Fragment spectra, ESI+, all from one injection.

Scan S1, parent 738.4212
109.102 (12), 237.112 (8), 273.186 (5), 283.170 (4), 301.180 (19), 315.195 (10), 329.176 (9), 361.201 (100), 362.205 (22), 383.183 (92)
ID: Unassigned. RT = 6.6 min

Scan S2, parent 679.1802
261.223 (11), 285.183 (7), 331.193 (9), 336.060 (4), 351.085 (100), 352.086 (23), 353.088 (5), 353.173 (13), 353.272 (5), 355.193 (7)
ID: The ion is C36H32NaO12+. Confidence 0.90. RT = 6.4 min.
Annotated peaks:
351.085: C18H16NaO6+

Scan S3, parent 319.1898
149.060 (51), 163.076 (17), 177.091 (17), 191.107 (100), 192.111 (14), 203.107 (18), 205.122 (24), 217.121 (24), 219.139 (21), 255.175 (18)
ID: Ion C19H27O4+, likely [M+H]+ of C19H26O4; structure open. Confidence 0.90. RT = 6.4 min.
Annotated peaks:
149.060: C9H9O2+
163.076: C10H11O2+
177.091: C11H13O2+
191.107: C12H15O2+
203.107: C13H15O2+
205.122: C13H17O2+
217.121: C14H17O2+
219.139: C14H19O2+

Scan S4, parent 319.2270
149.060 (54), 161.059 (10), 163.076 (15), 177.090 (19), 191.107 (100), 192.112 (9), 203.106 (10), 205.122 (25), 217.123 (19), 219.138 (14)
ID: The ion is C20H31O3+. Confidence 1.00. RT = 6.4 min.
Annotated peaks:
149.060: C9H9O2+
161.059: C10H9O2+
163.076: C10H11O2+
191.107: C12H15O2+
203.106: C13H15O2+
205.122: C13H17O2+
217.123: C14H17O2+
219.138: C14H19O2+

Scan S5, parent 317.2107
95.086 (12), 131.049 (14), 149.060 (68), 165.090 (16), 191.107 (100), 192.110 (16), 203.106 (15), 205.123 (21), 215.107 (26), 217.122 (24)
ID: The ion is C20H29O3+. Class: Prenol lipids. Confidence 1.00. RT = 6.3 min.
Annotated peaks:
95.086: C7H11+
131.049: C9H7O+
149.060: C9H9O2+
165.090: C10H13O2+
191.107: C12H15O2+
203.106: C13H15O2+
205.123: C13H17O2+
215.107: C14H15O2+
217.122: C14H17O2+

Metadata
Source given for the study: food metagenome
Mass spectrometer: maXis
Study design: Untargeted LC-MS/MS foodomics survey of many different foods (plants, meats, fish, teas, nuts) extracted with ethanol. Each sample is a different food item, so the design is a catalogue of food types rather than an intervention.
Method: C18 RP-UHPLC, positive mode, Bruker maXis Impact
Food type: Rosemary
Setting: food
Material: rosemary
Extract: ethanol
Dataset: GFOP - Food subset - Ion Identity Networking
